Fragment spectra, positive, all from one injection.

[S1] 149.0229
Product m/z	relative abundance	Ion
149.023	100	C8H5O3+ (precursor)
121.028	15	C7H5O2+ loss of CO
73.065	11
59.050	5
93.033	2	C6H5O+ loss of C2O2
65.039	1	C5H5+ loss of C3O3
132.003	1
87.044	1
84.045	1
89.940	1
84.960	1
111.044	1
122.019	1
131.049	1
130.966	1
100.035	1
Result: Ion formula C8H5O3+; adduct and structure open. (p = 1.00). Retention 5.2 min.

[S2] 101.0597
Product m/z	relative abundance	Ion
55.055	100	C4H7+ loss of CH2O2
101.060	86	C5H9O2+ (precursor)
83.050	73	C5H7O+ loss of H2O
85.029	47	C4H5O2+ loss of CH4
59.050	39	C3H7O+ loss of C2H2O
74.097	25
56.965	21
74.060	19
57.034	6	C3H5O+ loss of C2H4O
57.071	6	C4H9+ loss of CO2
60.045	5
88.023	5
56.050	5
84.045	4
79.018	4
73.029	4
74.100	3
53.039	3
78.998	2
Result: Likely formula C5H8O2 ([M+H]+, ion C5H9O2+). (p = 0.99). Retention 3.7 min.
Candidates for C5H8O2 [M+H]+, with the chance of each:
- Acetylacetone, CC(=O)CC(C)=O, p=19%
- 4-Oxopentanal, CC(=O)CCC=O, p=10%
- Glutaraldehyde, O=CCCCC=O, p=9%
- other, p=62%

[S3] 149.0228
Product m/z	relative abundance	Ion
149.023	100	C8H5O3+ (precursor)
121.028	15	C7H5O2+ loss of CO
73.065	10
59.050	5
65.039	2	C5H5+ loss of C3O3
93.034	2	C6H5O+ loss of C2O2
114.091	1
130.966	1
84.960	1
132.003	1
87.044	1
89.060	1
122.019	1
135.101	1
122.031	1
105.033	1
111.044	1
Result: Ion formula C8H5O3+; adduct and structure open. May be an in-source fragment. (p = 1.00). Retention 5.7 min.

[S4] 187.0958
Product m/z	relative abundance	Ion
83.049	100	C5H7O+
123.080	63	C8H11O+ loss of CH2O2 + H2O
81.070	55	C6H9+
109.101	54	C8H13+ loss of CH2O4
109.065	49	C7H9O+ loss of C2H6O3
107.085	44	C8H11+ loss of CH4O4
125.096	36	C8H13O+ loss of CH2O3
119.975	32
113.964	31
151.075	30	C9H11O2+ loss of 2 H2O
67.055	29	C5H7+
95.086	29	C7H11+ loss of C2H4O4
93.070	28	C7H9+ loss of C2H6O4
123.117	24
153.055	24	C8H9O3+ loss of CH6O
169.085	21	C9H13O3+ loss of H2O
135.044	20	C8H7O2+ loss of CH8O2
171.065	12	C8H11O4+ loss of CH4
133.101	12
79.055	12	C6H7+
146.059	11
101.965	11
84.960	10
105.070	10	C8H9+ loss of CH6O4
141.090	9	C8H13O2+ loss of CH2O2
146.996	9
127.075	9	C7H11O2+ loss of C2H4O2
151.112	8
Result: Ion formula C9H15O4+; adduct and structure open. (p = 0.99). Retention 4.0 min.

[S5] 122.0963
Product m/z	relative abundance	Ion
122.096	100	C8H12N+ (precursor)
79.055	20	C6H7+ loss of C2H5N
94.065	16	C6H8N+ loss of C2H4
81.070	12	C6H9+ loss of C2H3N
95.050	9
67.055	8	C5H7+ loss of C3H5N
86.993	8
105.033	7
79.018	7
95.086	5	C7H11+ loss of HCN
105.004	5
104.009	2
93.058	2	C6H7N+•
107.073	2
88.023	2
70.013	2
78.997	2
56.965	1
104.070	1
117.877	1
Result: Ion formula C8H12N+; adduct and structure open. (p = 0.93). Retention 5.9 min.

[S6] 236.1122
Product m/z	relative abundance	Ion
159.065	100	C7H11O4+ loss of C2H7NO2
101.060	14	C5H9O2+
152.057	13
191.059	11
137.060	10	C8H9O2+ loss of CH9NO4
201.074	9	C9H13O5+ loss of H2O + NH3
95.086	8	C7H11+
89.060	8	C4H9O2+
154.932	8
179.108	7
207.081	7
93.070	7	C7H9+
144.993	7
133.930	7
109.101	6	C8H13+
151.019	6
69.071	6	C5H9+
121.102	6
72.918	6
173.048	6
135.045	6
97.102	5
65.010	5
Result: Ion formula C9H18NO6+; adduct and structure open. (p = 0.93). Retention 4.8 min.
Candidates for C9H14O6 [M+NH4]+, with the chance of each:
- triacetin, CC(=O)OCC(COC(C)=O)OC(C)=O, p=39%
- other, p=61%

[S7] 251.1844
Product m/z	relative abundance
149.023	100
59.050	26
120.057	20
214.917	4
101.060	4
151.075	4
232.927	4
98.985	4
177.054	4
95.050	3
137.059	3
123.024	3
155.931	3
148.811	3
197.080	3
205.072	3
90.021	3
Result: Unassigned. Retention 4.3 min.

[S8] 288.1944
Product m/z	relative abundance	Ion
119.085	100	C9H11+
107.049	33	C7H7O+
135.080	31	C9H11O+
95.049	15	C6H7O+
111.117	12	C8H15+
69.070	11	C5H9+
91.054	11	C7H7+
120.089	6
98.984	2
162.034	2
107.085	2
134.865	1
176.060	1
113.936	1
61.987	1
Result: Ion formula C18H26NO2+; adduct and structure open. (p = 1.00). Retention 4.4 min.

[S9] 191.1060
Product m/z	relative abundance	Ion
191.106	100	C12H15O2+ (precursor)
121.065	50	C8H9O+ loss of C4H6O
59.050	42	C3H7O+
173.095	41	C12H13O+ loss of H2O
145.101	19	C11H13+ loss of CH2O2
172.943	17
154.932	11
119.049	11	C8H7O+ loss of C4H8O
174.055	6
135.117	6	C10H15+ loss of C2O2
149.023	6
158.073	5	C11H10O+•
150.026	5
131.086	5	C10H11+ loss of C2H4O2
101.060	4	C5H9O2+ loss of C7H6
147.081	4	C10H11O+ loss of C2H4O
57.070	4	C4H9+
95.086	4	C7H11+ loss of C5H4O2
83.086	4	C6H11+
155.085	4	C12H11+ loss of 2 H2O
163.028	4
73.029	3	C3H5O2+
67.055	3	C5H7+
113.941	3
126.972	3
154.966	3
97.064	3	C6H9O+ loss of C6H6O
68.019	3
Result: Ion formula C12H15O2+; adduct and structure open. (p = 0.99). Retention 6.8 min.

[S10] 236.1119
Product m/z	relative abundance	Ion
159.065	100	C7H11O4+ loss of C2H7NO2
70.029	41	C3H4NO+
101.060	25	C5H9O2+
120.081	15	C8H10N+
57.034	13	C3H5O+
179.106	11
218.995	11
155.070	10	C8H11O3+ loss of CH7NO3
135.081	10
113.964	10
189.021	9
191.059	9
57.071	9	C4H9+
156.995	9
153.091	9
130.065	8
150.984	8
183.101	8
115.860	8
143.182	8
190.956	7
59.998	7
111.043	6	C6H7O2+
62.056	6
105.070	6	C8H9+
88.083	6
75.020	6
Result: Ion formula C9H18NO6+; adduct and structure open. (p = 0.92). Retention 3.7 min.
Candidates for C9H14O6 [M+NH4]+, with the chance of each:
- triacetin, CC(=O)OCC(COC(C)=O)OC(C)=O, p=30%
- dimethyl 3-acetyloxypentanedioate, COC(=O)CC(CC(=O)OC)OC(C)=O, p=3%
- other, p=67%

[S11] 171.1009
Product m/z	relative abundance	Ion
107.086	100	C8H11+ loss of CH2O2 + H2O
69.070	96	C5H9+
153.091	74	C9H13O2+ loss of H2O
125.096	63	C8H13O+ loss of CH2O2
171.100	62	C9H15O3+ (precursor)
109.101	56	C8H13+ loss of CH2O3
95.086	53	C7H11+ loss of C2H4O3
83.086	50	C6H11+ loss of C3H4O3
93.070	48	C7H9+ loss of C2H6O3
153.127	44
135.117	43
111.081	40	C7H11O+ loss of C2H4O2
67.055	36	C5H7+
81.070	34	C6H9+ loss of C3H6O3
97.065	32	C6H9O+ loss of C3H6O2
89.071	31
130.967	30
135.080	28	C9H11O+ loss of 2 H2O
111.044	27	C6H7O2+ loss of C3H8O
84.960	26
99.044	22	C5H7O2+ loss of C4H8O
83.050	22	C5H7O+ loss of C4H8O2
79.055	21	C6H7+ loss of C3H8O3
55.055	20	C4H7+
125.132	17
72.045	12
130.008	11
129.958	11
Result: Likely formula C9H14O3 ([M+H]+, ion C9H15O3+). (p = 0.96). Retention 5.9 min.
Candidates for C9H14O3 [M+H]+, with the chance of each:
- 4-hydroxybut-2-enyl 2-methylbut-2-enoate, CC=C(C)C(=O)OCC=CCO, p=19%
- Myrotheciumone A, CC1C2CC(=O)OC2CC1(C)O, p=5%
- other, p=76%

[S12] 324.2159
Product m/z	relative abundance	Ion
149.023	100	C8H5O3+
128.070	68	C6H10NO2+
168.065	18	C8H10NO3+
210.049	10
57.070	9	C4H9+
122.060	7	C7H8NO+
72.919	7
150.054	6	C8H8NO2+
82.065	5	C5H8N+
111.011	5
189.119	5
236.045	4
245.925	4
233.146	4
59.959	3
Result: Ion formula C18H30NO4+; adduct and structure open. Class: Benzene and substituted derivatives. (p = 0.94). Retention 3.9 min.

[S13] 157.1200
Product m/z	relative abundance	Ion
69.070	100	C5H9+ loss of C4H8O2
106.992	83
111.968	79
95.086	66	C7H11+ loss of C2H6O2
93.070	60	C7H9+ loss of C2H8O2
139.111	56	C9H15O+ loss of H2O
111.080	50	C7H11O+ loss of C2H6O
97.065	49	C6H9O+ loss of C3H8O
139.075	46
121.101	42	C9H13+ loss of 2 H2O
78.997	33
81.070	32	C6H9+ loss of C3H8O2
97.101	28	C7H13+ loss of C2H4O2
125.002	27
79.055	25	C6H7+ loss of C3H10O2
102.091	23
55.055	22	C4H7+
111.117	21	C8H15+ loss of CH2O2
157.122	19	C9H17O2+ (precursor)
115.964	18
97.008	16
83.086	15	C6H11+ loss of C3H6O2
56.965	14
139.963	14
67.055	9	C5H7+ loss of C4H10O2
83.049	9	C5H7O+ loss of C4H10O
71.050	9	C4H7O+ loss of C5H10O
139.039	8
Result: Ion formula C9H17O2+; adduct and structure open. (p = 0.92). Retention 6.0 min.

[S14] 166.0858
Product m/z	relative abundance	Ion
120.081	100	C8H10N+ loss of CH2O2
84.960	73
73.065	68	C4H9O+ loss of C5H3NO
149.023	48
121.065	44	C8H9O+ loss of CH3NO
148.075	25	C9H10NO+ loss of H2O
59.050	18	C3H7O+
166.085	13	C9H12NO2+ (precursor)
69.034	13	C4H5O+ loss of C5H7NO
111.021	13
121.101	12
87.044	11	C4H7O2+ loss of C5H5N
107.086	11	C8H11+ loss of CHNO2
149.045	10
93.070	10	C7H9+ loss of C2H3NO2
105.034	9	C7H5O+ loss of C2H7NO
67.055	9	C5H7+ loss of C4H5NO2
149.096	8
110.060	7	C6H8NO+ loss of C3H4O
103.054	6	C8H7+ loss of CH5NO2
149.132	4
95.049	4
79.055	4
102.970	4
121.008	3
83.050	3
113.060	3
95.086	3
Result: Ion formula C9H12NO2+; adduct and structure open. (p = 1.00). Retention 3.6 min.

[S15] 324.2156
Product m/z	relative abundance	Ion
149.023	100	C8H5O3+
128.070	12	C6H10NO2+
201.094	10
122.060	7	C7H8NO+
148.812	6
82.065	6	C5H8N+
309.841	6
199.018	6
132.945	5
58.022	4
78.019	4	CH4NO3+
57.071	4	C4H9+
Result: Ion formula C18H30NO4+; adduct and structure open. (p = 0.96). Retention 3.5 min.

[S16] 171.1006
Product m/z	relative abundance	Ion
69.070	100	C5H9+
107.086	98	C8H11+ loss of CH2O2 + H2O
125.096	95	C8H13O+ loss of CH2O2
171.100	66	C9H15O3+ (precursor)
93.070	66	C7H9+ loss of C2H6O3
109.101	55	C8H13+ loss of CH2O3
135.044	54
153.090	53	C9H13O2+ loss of H2O
125.060	43	C7H9O2+ loss of C2H6O
111.081	41	C7H11O+ loss of C2H4O2
81.070	39	C6H9+ loss of C3H6O3
135.117	38
97.065	37	C6H9O+ loss of C3H6O2
79.055	37	C6H7+ loss of C3H8O3
95.086	36	C7H11+ loss of C2H4O3
153.126	36
83.086	36	C6H11+ loss of C3H4O3
99.044	32	C5H7O2+ loss of C4H8O
135.080	31	C9H11O+ loss of 2 H2O
67.055	31	C5H7+
111.044	27	C6H7O2+ loss of C3H8O
55.055	27	C4H7+
153.054	24
130.966	24
89.071	21
107.049	19	C7H7O+ loss of C2H8O2
71.050	18	C4H7O+
109.065	17	C7H9O+ loss of C2H6O2
Result: Likely formula C9H14O3 ([M+H]+, ion C9H15O3+). (p = 0.96). Retention 4.5 min.
Candidates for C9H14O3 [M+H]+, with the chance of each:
- 4-hydroxybut-2-enyl 2-methylbut-2-enoate, CC=C(C)C(=O)OCC=CCO, p=19%
- Myrotheciumone A, CC1C2CC(=O)OC2CC1(C)O, p=5%
- other, p=76%

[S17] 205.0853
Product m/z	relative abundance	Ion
149.023	100	C8H5O3+ loss of C4H8
151.075	21	C9H11O2+ loss of C3H2O
123.080	18	C8H11O+ loss of C4H2O2
87.044	14	C4H7O2+
163.940	14
57.070	10	C4H9+
95.086	8
81.070	6	C6H9+
113.964	6
150.026	6
135.945	5
205.085	4	C12H13O3+ (precursor)
169.085	4
109.101	3
177.054	3
85.029	3
141.091	3
128.950	3
114.092	2
141.958	2
163.133	2
97.065	2
79.055	2
107.085	2
187.074	2
186.958	2
135.101	2
187.096	2
Result: Ion formula C12H13O3+; adduct and structure open. (p = 1.00). Retention 5.2 min.

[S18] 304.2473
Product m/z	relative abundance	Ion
111.117	100	C8H15+
69.070	96	C5H9+
188.070	33
72.081	24
205.097	6
84.081	4
112.121	4
143.118	3
122.050	3
199.965	3
83.086	2
55.055	2
70.925	2
70.074	2
Result: Ion formula C16H34NO4+; adduct and structure open. (p = 1.00). Retention 5.8 min.

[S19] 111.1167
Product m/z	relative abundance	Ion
69.070	100	C5H9+ loss of C3H6
93.070	33
56.965	28
55.055	23	C4H7+ loss of C4H8
83.050	19
91.055	14
79.018	12
55.018	7
88.024	7
97.010	6
95.049	6
83.086	6	C6H11+ loss of C2H4
67.055	6	C5H7+ loss of C3H8
83.061	5
69.034	5
68.998	4
94.065	4
70.013	3
Result: Ion formula C8H15+; adduct and structure open. May be an in-source fragment. (p = 1.00). Retention 4.5 min.

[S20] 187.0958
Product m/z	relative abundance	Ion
123.080	100	C8H11O+ loss of CH2O2 + H2O
83.049	71	C5H7O+
107.085	63	C8H11+ loss of CH4O4
151.075	63	C9H11O2+ loss of 2 H2O
81.070	56	C6H9+
109.101	56	C8H13+ loss of CH2O4
109.065	54	C7H9O+ loss of C2H6O3
95.085	50	C7H11+ loss of C2H4O4
125.096	47	C8H13O+ loss of CH2O3
67.055	38	C5H7+
119.975	37
113.964	37
169.086	32	C9H13O3+ loss of H2O
123.117	31
141.090	27	C8H13O2+ loss of CH2O2
84.960	27
93.070	27	C7H9+ loss of C2H6O4
153.054	26	C8H9O3+ loss of CH6O
125.060	24	C7H9O2+ loss of C2H6O2
101.965	21
141.958	21
79.055	20	C6H7+
146.996	20
117.959	11
71.049	11	C4H7O+
171.065	11	C8H11O4+ loss of CH4
146.060	11
135.044	10	C8H7O2+ loss of CH8O2
Result: Ion formula C9H15O4+; adduct and structure open. (p = 0.99). Retention 4.6 min.

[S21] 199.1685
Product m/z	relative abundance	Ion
69.070	100	C5H9+
111.117	49	C8H15+ loss of C4H8O2
74.097	15
69.034	14	C4H5O+
83.086	7	C6H11+
147.065	7
121.101	6	C9H13+ loss of C3H10O2
96.961	6
55.055	5	C4H7+
83.049	5	C5H7O+
95.086	5	C7H11+
93.070	5	C7H9+
114.972	4
70.074	3
81.070	3
135.945	3
100.076	3
106.992	3
99.044	3
181.085	2
158.961	2
111.044	2
112.120	2
128.951	2
67.055	2
97.065	2
107.086	2
125.096	2
Result: Ion formula C12H23O2+; adduct and structure open. (p = 1.00). Retention 5.0 min.

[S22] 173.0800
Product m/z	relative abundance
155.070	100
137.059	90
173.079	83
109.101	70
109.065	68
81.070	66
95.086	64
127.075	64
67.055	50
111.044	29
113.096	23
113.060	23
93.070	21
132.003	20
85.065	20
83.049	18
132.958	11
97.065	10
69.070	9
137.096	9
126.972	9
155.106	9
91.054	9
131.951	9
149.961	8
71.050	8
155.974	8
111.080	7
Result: No annotation. Retention 4.7 min.

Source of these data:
Organisms in the study include: Bacteria, Fungi
MS platform: Q Exactive Plus
Study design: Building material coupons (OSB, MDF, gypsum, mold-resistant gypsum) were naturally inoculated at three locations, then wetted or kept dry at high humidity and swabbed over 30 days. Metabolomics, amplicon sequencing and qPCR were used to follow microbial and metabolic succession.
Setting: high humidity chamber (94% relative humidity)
Material: building material coupon swab
Study: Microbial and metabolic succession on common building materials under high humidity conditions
